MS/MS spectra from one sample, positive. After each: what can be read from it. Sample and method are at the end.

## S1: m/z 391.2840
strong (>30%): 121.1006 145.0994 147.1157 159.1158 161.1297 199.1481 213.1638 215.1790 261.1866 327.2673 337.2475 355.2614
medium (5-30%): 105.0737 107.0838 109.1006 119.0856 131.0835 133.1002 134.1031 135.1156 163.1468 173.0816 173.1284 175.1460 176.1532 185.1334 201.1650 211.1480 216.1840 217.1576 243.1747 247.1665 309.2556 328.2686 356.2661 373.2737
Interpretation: Formula C24H38O4, ion [M+H]+. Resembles 12-Ketolithocholic acid (CC(CCC(=O)O)C1CCC2C3CCC4CC(O)CCC4(C)C3CC(=O)C12C) but not peak for peak; possibly an isomer. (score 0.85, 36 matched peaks). Elutes at 7.4 min.
Peaks:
  m/z 373.2737 C24H37O3+ loss of H2O
  m/z 355.2614 C24H35O2+ loss of 2 H2O
  m/z 327.2673 C23H35O+ loss of CH2O2 + H2O
  m/z 309.2556 C23H33+ loss of CH6O4
  m/z 261.1866 C17H25O2+ loss of C7H14O2
  m/z 247.1665 C16H23O2+ loss of C8H16O2
  m/z 215.1790 C16H23+ loss of C8H16O4
  m/z 213.1638 C16H21+ loss of C8H18O4
  m/z 211.1480 C16H19+ loss of C8H20O4
  m/z 201.1650 C15H21+ loss of C9H18O4
  m/z 199.1481 C15H19+ loss of C9H20O4
  m/z 185.1334 C14H17+
  m/z 163.1468 C12H19+
  m/z 159.1158 C12H15+
  m/z 147.1157 C11H15+
  m/z 145.0994 C11H13+
  m/z 135.1156 C10H15+
  m/z 133.1002 C10H13+
  m/z 121.1006 C9H13+
  m/z 119.0856 C9H11+
  m/z 109.1006 C8H13+
  m/z 107.0838 C8H11+

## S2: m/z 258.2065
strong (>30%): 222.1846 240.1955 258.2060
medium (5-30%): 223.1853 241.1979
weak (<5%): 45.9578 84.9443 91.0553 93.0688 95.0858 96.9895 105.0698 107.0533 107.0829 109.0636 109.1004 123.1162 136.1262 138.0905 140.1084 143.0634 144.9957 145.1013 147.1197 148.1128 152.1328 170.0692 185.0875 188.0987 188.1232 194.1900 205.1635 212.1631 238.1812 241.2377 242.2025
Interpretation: C14H28NO3+; most likely C14H27NO3 as [M+H]+. No structure assigned. Elutes at 3.4 min.
Structure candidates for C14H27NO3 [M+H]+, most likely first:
  CC1NC(CCCCCCCC(=O)O)CCC1O (12%)
  none of these (88%)
Peaks:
  m/z 258.2060 C14H28NO3+ precursor
  m/z 240.1955 C14H26NO2+ loss of H2O
  m/z 222.1846 C14H24NO+ loss of 2 H2O

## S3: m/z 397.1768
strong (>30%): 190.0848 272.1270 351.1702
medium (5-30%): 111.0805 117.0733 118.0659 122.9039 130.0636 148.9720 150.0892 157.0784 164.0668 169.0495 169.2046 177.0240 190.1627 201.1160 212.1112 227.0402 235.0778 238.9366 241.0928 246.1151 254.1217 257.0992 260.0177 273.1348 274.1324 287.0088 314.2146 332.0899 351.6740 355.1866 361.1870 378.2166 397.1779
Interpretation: [M+H]+ of C22H24N2O5: Benazeprilat, O=C(O)CN1C(=O)C(NC(CCc2ccccc2)C(=O)O)CCc2ccccc21, or an isomer much like it. Elutes at 4.5 min.
Structure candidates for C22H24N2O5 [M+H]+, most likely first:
  Benazeprilat, O=C(O)CN1C(=O)C(NC(CCc2ccccc2)C(=O)O)CCc2ccccc21 (100%)
  none of these (0%)
Peaks:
  m/z 397.1779 C22H25N2O5+ precursor
  m/z 351.1702 C21H23N2O3+ loss of CH2O2
  m/z 272.1270 C16H18NO3+ loss of C6H7NO2
  m/z 257.0992 C19H13O+ loss of C3H12N2O4
  m/z 235.0778 C16H11O2+ loss of C6H14N2O3
  m/z 190.0848 C11H12NO2+
  m/z 169.0495 C8H9O4+
  m/z 130.0636 C9H8N+
  m/z 118.0659 C8H8N+
  m/z 111.0805 C7H11O+

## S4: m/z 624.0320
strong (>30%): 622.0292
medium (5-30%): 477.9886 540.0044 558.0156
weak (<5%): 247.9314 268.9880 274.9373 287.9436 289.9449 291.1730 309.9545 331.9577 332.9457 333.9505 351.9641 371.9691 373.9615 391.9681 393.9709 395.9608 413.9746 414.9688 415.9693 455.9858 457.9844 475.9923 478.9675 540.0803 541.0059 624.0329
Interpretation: Not annotated. Elutes at 6.0 min.

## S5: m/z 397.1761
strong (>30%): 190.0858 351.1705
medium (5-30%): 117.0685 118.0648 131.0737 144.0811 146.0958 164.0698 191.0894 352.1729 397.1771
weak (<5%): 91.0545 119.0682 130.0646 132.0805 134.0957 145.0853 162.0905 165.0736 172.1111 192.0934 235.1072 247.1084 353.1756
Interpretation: Tentative: Benazeprilat (C22H24N2O5, [M+H]+), O=C(O)CN1C(=O)C(NC(CCc2ccccc2)C(=O)O)CCc2ccccc21, or a close isomer. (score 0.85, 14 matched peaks). Elutes at 4.4 min.
Peaks:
  m/z 397.1771 C22H25N2O5+ precursor
  m/z 351.1705 C21H23N2O3+ loss of CH2O2
  m/z 247.1084 C13H15N2O3+ loss of C9H10O2
  m/z 235.1072 C12H15N2O3+ loss of C10H10O2
  m/z 190.0858 C11H12NO2+
  m/z 164.0698 C9H10NO2+
  m/z 162.0905 C10H12NO+
  m/z 146.0958 C10H12N+
  m/z 144.0811 C10H10N+
  m/z 130.0646 C9H8N+
  m/z 118.0648 C8H8N+
  m/z 117.0685 C9H9+
  m/z 91.0545 C7H7+

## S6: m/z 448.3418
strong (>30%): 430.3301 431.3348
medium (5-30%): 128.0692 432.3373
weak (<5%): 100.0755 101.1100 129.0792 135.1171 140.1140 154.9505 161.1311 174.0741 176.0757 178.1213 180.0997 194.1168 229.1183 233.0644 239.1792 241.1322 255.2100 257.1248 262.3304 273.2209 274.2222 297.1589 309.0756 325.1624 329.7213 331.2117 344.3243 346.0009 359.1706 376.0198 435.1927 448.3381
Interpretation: The ion is C27H46NO4+. Elutes at 5.3 min.
Peaks:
  m/z 448.3381 C27H46NO4+ precursor
  m/z 430.3301 C27H44NO3+ loss of H2O
  m/z 161.1311 C12H17+
  m/z 128.0692 C6H10NO2+
  m/z 100.0755 C5H10NO+

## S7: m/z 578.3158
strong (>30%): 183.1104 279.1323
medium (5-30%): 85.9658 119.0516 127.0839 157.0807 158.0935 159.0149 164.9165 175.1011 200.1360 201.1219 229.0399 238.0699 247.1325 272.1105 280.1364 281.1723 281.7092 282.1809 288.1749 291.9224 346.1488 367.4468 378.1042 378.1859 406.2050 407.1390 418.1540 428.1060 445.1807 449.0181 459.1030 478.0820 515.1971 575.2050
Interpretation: No confident match or formula. Elutes at 3.7 min.

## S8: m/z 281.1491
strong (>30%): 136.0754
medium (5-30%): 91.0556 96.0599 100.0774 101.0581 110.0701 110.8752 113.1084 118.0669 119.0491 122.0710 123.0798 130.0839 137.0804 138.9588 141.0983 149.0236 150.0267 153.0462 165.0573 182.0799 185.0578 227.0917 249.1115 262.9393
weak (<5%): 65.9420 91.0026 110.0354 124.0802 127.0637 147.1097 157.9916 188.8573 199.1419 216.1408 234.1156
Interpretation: C14H21N2O4+; most likely C14H20N2O4 as [M+H]+. No structure assigned. Class: Carboxylic acids and derivatives. Elutes at 0.7 min.
Structure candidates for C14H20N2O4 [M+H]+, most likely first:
  2-(5-aminopentanoylamino)-3-(4-hydroxyphenyl)propanoic acid, NCCCCC(=O)NC(Cc1ccc(O)cc1)C(=O)O (45%)
  Val-Tyr, CC(C)C(N)C(=O)NC(Cc1ccc(O)cc1)C(=O)O (6%)
  CC(CCN)C(=O)NC(Cc1ccc(O)cc1)C(=O)O (6%)
  2-(4-aminopentanoylamino)-3-(4-hydroxyphenyl)propanoic acid, CC(N)CCC(=O)NC(Cc1ccc(O)cc1)C(=O)O (6%)
  none of these (37%)
Peaks:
  m/z 199.1419 C10H19N2O2+ loss of C4H2O2
  m/z 182.0799 C9H12NO3+ loss of C5H9NO
  m/z 149.0236 C8H5O3+ loss of C6H16N2O
  m/z 136.0754 C8H10NO+ loss of C6H11NO3
  m/z 123.0798 C8H11O+ loss of C6H10N2O3
  m/z 119.0491 C8H7O+ loss of C6H14N2O3
  m/z 118.0669 C8H8N+ loss of C6H13NO4
  m/z 113.1084 C6H13N2+ loss of C8H8O4
  m/z 101.0581 C5H9O2+ loss of C9H12N2O2
  m/z 100.0774 C5H10NO+ loss of C9H11NO3
  m/z 91.0556 C7H7+ loss of C7H14N2O4
  m/z 91.0026 C2H3O4+ loss of C12H18N2

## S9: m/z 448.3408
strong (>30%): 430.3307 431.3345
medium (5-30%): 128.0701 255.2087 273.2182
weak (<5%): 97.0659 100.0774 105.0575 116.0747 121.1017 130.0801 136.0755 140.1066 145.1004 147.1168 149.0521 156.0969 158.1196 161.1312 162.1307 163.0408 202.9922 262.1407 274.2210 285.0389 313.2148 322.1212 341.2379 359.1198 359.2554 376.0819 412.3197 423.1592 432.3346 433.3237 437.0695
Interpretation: The ion is C27H46NO4+. Class: Steroids and steroid derivatives. Elutes at 5.5 min.
Peaks:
  m/z 430.3307 C27H44NO3+ loss of H2O
  m/z 273.2182 C19H29O+ loss of C8H17NO3
  m/z 255.2087 C19H27+ loss of C8H19NO4
  m/z 128.0701 C6H10NO2+

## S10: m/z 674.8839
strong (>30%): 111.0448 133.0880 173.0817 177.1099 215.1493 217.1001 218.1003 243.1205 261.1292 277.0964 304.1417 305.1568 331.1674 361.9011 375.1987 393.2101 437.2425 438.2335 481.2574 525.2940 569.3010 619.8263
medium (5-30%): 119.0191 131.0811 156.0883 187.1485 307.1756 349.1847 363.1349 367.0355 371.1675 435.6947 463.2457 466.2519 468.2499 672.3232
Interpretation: Unassigned. Elutes at 4.9 min.

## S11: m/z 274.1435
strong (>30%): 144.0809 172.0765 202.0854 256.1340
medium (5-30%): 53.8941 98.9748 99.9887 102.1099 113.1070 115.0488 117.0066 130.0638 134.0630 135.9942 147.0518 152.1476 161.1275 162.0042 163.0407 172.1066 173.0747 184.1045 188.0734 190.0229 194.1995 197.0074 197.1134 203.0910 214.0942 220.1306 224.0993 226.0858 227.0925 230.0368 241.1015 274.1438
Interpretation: The ion is C16H20NO3+. Elutes at 3.1 min.
Structure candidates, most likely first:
  Edulinine, COc1c(CC(O)C(C)(C)O)c(=O)n(C)c2ccccc12 as [M+H-H2O]+ (10%)
  C=C(C)C(O)Cc1c(OC)c2ccccc2n(C)c1=O as [M+H]+ (4%)
  Orijanone, COc1c(CC(=O)C(C)C)c(=O)n(C)c2ccccc12 as [M+H]+ (4%)
  none of these (82%)
Peaks:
  m/z 274.1438 C16H20NO3+ precursor
  m/z 256.1340 C16H18NO2+ loss of H2O
  m/z 226.0858 C14H12NO2+ loss of C2H8O
  m/z 202.0854 C12H12NO2+ loss of C4H8O
  m/z 172.0765 C11H10NO+ loss of C5H10O2
  m/z 163.0407 C9H7O3+ loss of C7H13N
  m/z 144.0809 C10H10N+ loss of C6H10O3
  m/z 130.0638 C9H8N+ loss of C7H12O3

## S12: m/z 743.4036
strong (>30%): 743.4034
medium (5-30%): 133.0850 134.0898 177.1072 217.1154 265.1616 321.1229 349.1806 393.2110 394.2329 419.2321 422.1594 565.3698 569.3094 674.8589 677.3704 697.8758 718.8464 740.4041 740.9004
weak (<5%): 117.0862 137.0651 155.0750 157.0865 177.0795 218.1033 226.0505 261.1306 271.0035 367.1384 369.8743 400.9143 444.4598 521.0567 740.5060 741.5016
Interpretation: Unassigned. Elutes at 5.0 min.

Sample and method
Organism: Homo sapiens
Acquired on: maXis
Study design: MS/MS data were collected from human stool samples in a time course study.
Method: maXis instrument, MS/MS
Material: stool
Project: Human Stool Study from Human Stool
Tags: Human, Time Course, Stool
MassIVE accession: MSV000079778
